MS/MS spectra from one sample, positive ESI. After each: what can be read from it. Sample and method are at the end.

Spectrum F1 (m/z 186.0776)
tall [>20%] | 69.0333 [C4H5O+ loss of C4H7NO3] 84.0444 [C4H6NO+ loss of C4H6O3] 96.0441 [C5H6NO+ loss of C3H6O3] 97.0284 [C5H5O2+ loss of C3H7NO2] 98.0598 [C5H8NO+ loss of C3H4O3] 109.0288 [C6H5O2+ loss of C2H7NO2] 126.0551 [C6H8NO2+ loss of C2H4O2] 138.0552 [C7H8NO2+ loss of CH4O2] 144.0659 [C6H10NO3+ loss of C2H2O]
medium [5-20%] | 68.0487 [C4H6N+ loss of C4H6O4] 70.0647 [C4H8N+ loss of C4H4O4] 80.0491 [C5H6N+ loss of C3H6O4] 81.0332 [C5H5O+ loss of C3H7NO3] 83.0130 [C4H3O2+ loss of C4H9NO2] 83.0492 [C5H7O+ loss of C3H5NO3] 86.0600 [C4H8NO+ loss of C4H4O3] 86.0957 [C5H12N+ loss of C3O4] 97.0481 99.0440 [C5H7O2+ loss of C3H5NO2] 108.0439 [C6H6NO+ loss of C2H6O3] 114.0548 [C5H8NO2+ loss of C3H4O2] 139.0576
Result: The ion is C8H12NO4+. tR 19.3 min.

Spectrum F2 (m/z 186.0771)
tall [>20%] | 81.0337 [C5H5O+ loss of C3H7NO3] 84.0443 [C4H6NO+ loss of C4H6O3] 96.0445 [C5H6NO+ loss of C3H6O3] 98.0600 [C5H8NO+ loss of C3H4O3] 126.0551 [C6H8NO2+ loss of C2H4O2] 138.0548 [C7H8NO2+ loss of CH4O2] 144.0657 [C6H10NO3+ loss of C2H2O]
medium [5-20%] | 68.0493 [C4H6N+ loss of C4H6O4] 69.0333 [C4H5O+ loss of C4H7NO3] 70.0653 [C4H8N+ loss of C4H4O4] 71.0481 [C4H7O+ loss of C4H5NO3] 80.0490 [C5H6N+ loss of C3H6O4] 97.0286 [C5H5O2+ loss of C3H7NO2] 97.0478 99.0438 [C5H7O2+ loss of C3H5NO2] 108.0442 [C6H6NO+ loss of C2H6O3] 109.0283 [C6H5O2+ loss of C2H7NO2] 114.0541 [C5H8NO2+ loss of C3H4O2] 139.0596
short [<5%] | 72.0442 [C3H6NO+ loss of C5H6O3] 110.0600 127.0391 [C6H7O3+ loss of C2H5NO]
Result: The ion is C8H12NO4+. tR 19.2 min.

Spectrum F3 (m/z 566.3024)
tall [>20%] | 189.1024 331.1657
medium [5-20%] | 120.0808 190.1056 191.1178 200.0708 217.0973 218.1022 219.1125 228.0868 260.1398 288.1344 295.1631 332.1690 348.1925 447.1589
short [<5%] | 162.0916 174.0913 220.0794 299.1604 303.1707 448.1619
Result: No annotation. tR 19.9 min.

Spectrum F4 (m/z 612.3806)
tall [>20%] | 111.0441 [C6H7O2+] 113.0597 [C6H9O2+] 129.0546 [C6H9O3+] 171.0657 [C8H11O4+] 189.0760 [C8H13O5+] 240.1233 [C12H18NO4+] 360.2897 [C23H38NO2+] 374.2693 [C23H36NO3+] 388.2853 [C24H38NO3+] 406.2955 [C24H40NO4+] 407.2991 424.3063 [C24H42NO5+ loss of C8H12O5] 425.3093
medium [5-20%] | 71.0491 [C4H7O+] 83.0491 [C5H7O+] 200.1284 [C10H18NO3+] 205.1590 [C14H21O+] 339.2320 356.2590 [C23H34NO2+] 375.2725 392.2800 [C23H38NO4+] 516.3325 [C30H46NO6+ loss of C2H8O4]
Result: Likely formula C32H53NO10 ([M+H]+, ion C32H54NO10+). tR 19.8 min.

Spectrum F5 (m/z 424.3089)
tall [>20%] | 69.0698 [C5H9+] 81.0698 [C6H9+] 93.0694 [C7H9+] 95.0491 [C6H7O+] 95.0855 [C7H11+] 97.0648 [C6H9O+] 99.0804 [C6H11O+] 107.0854 [C8H11+] 109.0640 [C7H9O+] 109.1010 [C8H13+] 111.0809 [C7H11O+] 113.0596 [C6H9O2+] 119.0854 [C9H11+] 121.1012 [C9H13+] 123.0802 [C8H11O+] 125.0964 [C8H13O+] 187.1479 [C14H19+] 205.1593 [C14H21O+] 217.1217 [C14H17O2+] 235.1330 [C14H19O3+ loss of C10H23NO2] 374.2698 [C23H36NO3+ loss of CH6O2] 406.2950 [C24H40NO4+ loss of H2O]
Result: The ion is C24H42NO5+. tR 19.3 min.

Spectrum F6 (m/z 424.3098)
tall [>20%] | 74.0235 [C2H4NO2+] 95.0856 [C7H11+] 109.1014 [C8H13+] 168.1019 [C9H14NO2+] 187.1488 [C14H19+] 189.1639 [C14H21+] 199.1484 [C15H19+] 200.1283 [C10H18NO3+] 201.1645 [C15H21+] 205.1590 [C14H21O+] 213.1640 [C16H21+] 255.2111 273.2215 [C19H29O+ loss of C5H13NO4] 328.2638 [C22H34NO+ loss of C2H8O4] 356.2589 [C23H34NO2+ loss of CH8O3] 360.2899 [C23H38NO2+ loss of CH2O2 + H2O] 374.2694 [C23H36NO3+ loss of CH6O2] 375.2735 388.2853 [C24H38NO3+ loss of 2 H2O] 392.2808 [C23H38NO4+ loss of CH4O] 406.2957 [C24H40NO4+ loss of H2O] 424.3064 [precursor]
Result: The ion is C24H42NO5+. tR 19.9 min.

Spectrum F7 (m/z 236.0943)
tall [>20%] | 148.0759 [C9H10NO+ loss of C3H4O3] 160.0757 [C10H10NO+ loss of C2H4O3] 161.0820 162.0911 [C10H12NO+ loss of C2H2O3] 176.0710 [C10H10NO2+ loss of C2H4O2] 185.0474 190.0866 [C11H12NO2+ loss of CH2O2] 200.0710 [C12H10NO2+ loss of 2 H2O] 218.0816 [C12H12NO3+ loss of H2O]
medium [5-20%] | 125.0967 133.0524 147.0684 [C9H9NO+•] 149.0792 159.0677 172.0760 [C11H10NO+ loss of CH2O2 + H2O] 174.0913 [C11H12NO+ loss of CH2O3] 191.0903 201.0736 219.0846 236.0922 [precursor]
short [<5%] | 145.0524 185.0979
Result: Level 3: related to the [M+H]+ ion of Indolelactic acid, O=C(O)C(O)Cc1c[nH]c2ccccc12, with +CH2O (+30.0106 Da). 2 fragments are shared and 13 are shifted. Ion C12H14NO4+, neutral C12H13NO4. The scaffold is a hypothesis. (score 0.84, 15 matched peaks). tR 19.8 min.

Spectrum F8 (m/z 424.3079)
tall [>20%] | 81.0697 [C6H9+] 85.0646 [C5H9O+] 95.0858 [C7H11+] 107.0856 [C8H11+] 109.0643 [C7H9O+] 119.0854 [C9H11+] 121.1007 [C9H13+] 168.1011 [C9H14NO2+] 185.1324 [C14H17+] 187.1478 [C14H19+] 189.1632 [C14H21+] 200.1278 [C10H18NO3+] 201.1639 [C15H21+] 205.1590 [C14H21O+] 213.1628 [C16H21+] 255.2112 273.2206 [C19H29O+ loss of C5H13NO4] 328.2639 [C22H34NO+ loss of C2H8O4] 360.2899 [C23H38NO2+ loss of CH2O2 + H2O] 374.2690 [C23H36NO3+ loss of CH6O2] 406.2965 [C24H40NO4+ loss of H2O] 424.3044 [precursor]
Result: The ion is C24H42NO5+. tR 19.2 min.

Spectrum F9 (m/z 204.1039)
tall [>20%] | 160.0757 [C10H10NO+ loss of C2H4O]
medium [5-20%] | 145.0521 [C9H7NO+•] 161.0791 174.0916 [C11H12NO+ loss of CH2O] 186.0912 [C12H12NO+ loss of H2O]
short [<5%] | 117.0577 118.0655 [C8H8N+ loss of C4H6O2] 132.0447 [C8H6NO+ loss of C4H8O] 138.0549 143.0731 146.0567 148.0755 [C9H10NO+ loss of C3H4O] 154.0647 159.0670 173.0842 185.0960 188.0715 [C11H10NO2+ loss of CH4]
Result: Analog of 2-(hydroxymethyl)-6-methoxy-4-methyl-2H,3H-furo[3,2-c]quinolin-5-ium (COc1cccc2c3c(c(C)nc12)CC(CO)O3); mass difference -42.0106, -C2H2O. (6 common, 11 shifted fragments) So [M+H]+ of C12H13NO2. The link is tentative. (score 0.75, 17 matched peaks). tR 18.6 min.

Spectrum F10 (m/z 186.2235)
tall [>20%] | 74.0965 [C4H12N+ loss of C8H16] 130.1593 [C8H20N+ loss of C4H8] 186.2220 [precursor]
medium [5-20%] | 131.1624
short [<5%] | 57.0698 [C4H9+ loss of C8H19N] 128.1428
Result: The ion is C12H28N+. tR 19.7 min.

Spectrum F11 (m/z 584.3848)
tall [>20%] | 85.0283 [C4H5O2+] 388.2852 [C24H38NO3+ loss of C7H16O6] 406.2951 [C24H40NO4+ loss of C7H14O5] 420.3111 [C25H42NO4+ loss of C6H12O5] 438.3218 [C25H44NO5+ loss of C6H10O4] 439.3251 584.3796 [precursor]
medium [5-20%] | 71.0490 [C4H7O+] 88.0392 [C3H6NO2+] 129.0544 [C6H9O3+] 205.1590 [C14H21O+] 214.1442 [C11H20NO3+] 360.2902 [C23H38NO2+] 370.2743 389.2887 402.3005 [C25H40NO3+ loss of C6H14O6] 407.2995 421.3147 530.3473 [C31H48NO6+ loss of 3 H2O] 548.3582 [C31H50NO7+ loss of 2 H2O] 552.3530 [C30H50NO8+ loss of CH4O] 566.3690 [C31H52NO8+ loss of H2O]
Result: Likely formula C31H53NO9 ([M+H]+, ion C31H54NO9+). tR 18.7 min.

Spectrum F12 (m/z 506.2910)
tall [>20%] | 113.0596 [C6H9O2+] 176.0917 [C7H14NO4+] 186.0761 [C8H12NO4+] 257.1496 [C12H21N2O4+] 347.2444 [C18H35O6+ loss of C8H5N3O] 389.2069 [C21H29N2O5+ loss of C5H11NO2] 390.2109 407.2180 [C21H31N2O6+ loss of C5H9NO]
medium [5-20%] | 120.0807 [C8H10N+] 158.0814 [C7H12NO3+] 160.0968 [C7H14NO3+] 187.0793 204.1388 [C13H18NO+] 241.1553 [C12H21N2O3+] 275.1610 [C12H23N2O5+] 275.2231 [C15H31O4+] 287.1396 [C16H19N2O3+] 319.2494 [C17H35O5+ loss of C9H5N3O2] 391.1679 408.2212 409.1803 429.2162 [C24H31NO6+•]
Result: Likely formula C26H39N3O7 ([M+H]+, ion C26H40N3O7+). tR 18.8 min.

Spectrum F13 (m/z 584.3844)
tall [>20%] | 85.0283 [C4H5O2+] 388.2848 [C24H38NO3+ loss of C7H16O6] 406.2954 [C24H40NO4+ loss of C7H14O5] 420.3112 [C25H42NO4+ loss of C6H12O5] 438.3216 [C25H44NO5+ loss of C6H10O4] 439.3252 584.3797 [precursor]
medium [5-20%] | 71.0490 [C4H7O+] 88.0394 [C3H6NO2+] 129.0546 [C6H9O3+] 205.1587 [C14H21O+] 339.2321 360.2899 [C23H38NO2+] 370.2743 389.2882 402.3001 [C25H40NO3+ loss of C6H14O6] 407.2989 421.3141 530.3480 [C31H48NO6+ loss of 3 H2O] 548.3585 [C31H50NO7+ loss of 2 H2O] 552.3535 [C30H50NO8+ loss of CH4O] 566.3681 [C31H52NO8+ loss of H2O]
Result: Likely formula C31H53NO9 ([M+H]+, ion C31H54NO9+). tR 18.7 min.

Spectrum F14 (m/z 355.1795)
tall [>20%] | 123.0918 [C7H11N2+] 165.1024 [C9H13N2O+ loss of C10H10N2O2]
medium [5-20%] | 106.0652 [C7H8N+] 124.0756 [C7H10NO+] 124.0953 166.1057 191.0817 [C10H11N2O2+ loss of C9H12N2O] 286.2016
short [<5%] | 59.0489 117.0910 147.0917 233.1540 250.1805 325.2126
Result: Likely formula C19H22N4O3 ([M+H]+, ion C19H23N4O3+). Likely class: Benzene and substituted derivatives. tR 19.4 min.

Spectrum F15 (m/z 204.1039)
tall [>20%] | 160.0758 [C10H10NO+ loss of C2H4O]
medium [5-20%] | 145.0525 [C9H7NO+•] 159.0677 161.0794 174.0912 [C11H12NO+ loss of CH2O]
short [<5%] | 117.0570 130.0651 [C9H8N+ loss of C3H6O2] 143.0727 146.0590 [C9H8NO+ loss of C3H6O] 148.0755 [C9H10NO+ loss of C3H4O] 154.0643 173.0841 175.0929 186.0912 [C12H12NO+ loss of H2O]
Result: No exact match. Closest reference: 2-(hydroxymethyl)-6-methoxy-4-methyl-2H,3H-furo[3,2-c]quinolin-5-ium, COc1cccc2c3c(c(C)nc12)CC(CO)O3 ([M+H]+ 246.1125), shifted by -42.0106 (-C2H2O). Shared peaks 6, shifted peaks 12. Formula C12H13NO2, [M+H]+. The formula is firmer than the structure. tR 18.7 min.

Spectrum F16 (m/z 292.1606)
tall [>20%] | 81.0699 [C6H9+] 86.0600 [C4H8NO+] 95.0855 [C7H11+ loss of C6H15NO4S] 97.0647 [C6H9O+ loss of C7H17NO3S] 103.0215 [C4H7OS+ loss of C9H19NO3] 120.0479 [C4H10NOS+ loss of C9H16O3] 123.0804 [C8H11O+ loss of C5H15NO3S]
medium [5-20%] | 71.0491 [C4H7O+] 78.0371 [C2H8NS+] 85.0282 [C4H5O2+] 87.0634 96.0891 99.0805 [C6H11O+ loss of C7H15NO3S] 141.0908 [C8H13O2+ loss of C5H13NO2S]
short [<5%] | 61.0107 67.0543 [C5H7+] 86.0960 121.0505 122.0434 178.0860 217.0237 233.1198 [C11H21O3S+ loss of C2H5NO]
Result: Likely formula C13H25NO4S ([M+H]+, ion C13H26NO4S+). Likely class: Fatty Acyls. tR 19.0 min.

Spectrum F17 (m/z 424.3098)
tall [>20%] | 74.0236 [C2H4NO2+] 95.0856 [C7H11+] 107.0858 [C8H11+] 109.1013 [C8H13+] 121.1013 [C9H13+] 168.1020 [C9H14NO2+] 187.1483 [C14H19+] 189.1643 [C14H21+] 200.1285 [C10H18NO3+] 201.1637 [C15H21+] 205.1588 [C14H21O+] 213.1640 [C16H21+] 255.2112 328.2635 [C22H34NO+ loss of C2H8O4] 356.2592 [C23H34NO2+ loss of CH8O3] 360.2904 [C23H38NO2+ loss of CH2O2 + H2O] 374.2692 [C23H36NO3+ loss of CH6O2] 375.2735 388.2852 [C24H38NO3+ loss of 2 H2O] 392.2801 [C23H38NO4+ loss of CH4O] 406.2961 [C24H40NO4+ loss of H2O] 424.3067 [precursor]
Result: The ion is C24H42NO5+. tR 19.9 min.

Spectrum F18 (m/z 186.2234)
tall [>20%] | 74.0964 [C4H12N+ loss of C8H16] 130.1591 [C8H20N+ loss of C4H8] 186.2217 [precursor]
medium [5-20%] | 131.1627
short [<5%] | 57.0697 [C4H9+ loss of C8H19N] 86.0965 128.1433
Result: The ion is C12H28N+. tR 19.7 min.

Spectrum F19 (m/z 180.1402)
tall [>20%] | 89.0387 [C7H5+ loss of C4H13NO] 180.1384 [precursor]
medium [5-20%] | 94.0652 [C6H8N+ loss of C5H10O] 106.0649 [C7H8N+ loss of C4H10O] 107.0730 [C7H9N+•]
short [<5%] | 57.0696 [C4H9+ loss of C7H9NO] 63.0224 90.0453 91.0547 [C7H7+ loss of C4H11NO] 93.0566 95.0688 97.9687 105.0440 107.0364 108.0796 120.0443 121.0648 124.0753 [C7H10NO+ loss of C4H8] 125.0795 135.0319 178.0484
Result: The ion is C11H18NO+. tR 19.5 min.

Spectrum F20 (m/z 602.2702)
tall [>20%] | 70.0649 [C4H8N+] 217.1337 [C13H17N2O+] 245.1288 [C14H17N2O2+] 340.1330 [C15H22N3O4S+]
medium [5-20%] | 116.0708 [C5H10NO2+] 218.1369 246.1320 257.0957 263.1391 [C14H19N2O3+] 341.1358 360.1923
short [<5%] | 215.0854 243.0799 312.1387 342.1322 361.1958 459.2070
Result: Likely formula C29H39N5O7S ([M+H]+, ion C29H40N5O7S+). tR 19.7 min.
Possible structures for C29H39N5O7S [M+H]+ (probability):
- CSCCC(NC(=O)C1CCC(=O)N1)C(=O)N1CCCC1C(=O)NC(Cc1ccccc1)C(=O)N1CCCC1C(=O)O (in silico), p=22%
- none of these, p=78%

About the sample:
Organism or sample type: Nocardia
Instrument: maXis
Preparation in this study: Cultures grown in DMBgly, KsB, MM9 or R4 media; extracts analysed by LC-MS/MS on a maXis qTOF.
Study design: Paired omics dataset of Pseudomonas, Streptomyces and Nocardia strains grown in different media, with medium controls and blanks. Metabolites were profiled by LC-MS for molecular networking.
Strain: IFM0406
Medium: MM9
Project: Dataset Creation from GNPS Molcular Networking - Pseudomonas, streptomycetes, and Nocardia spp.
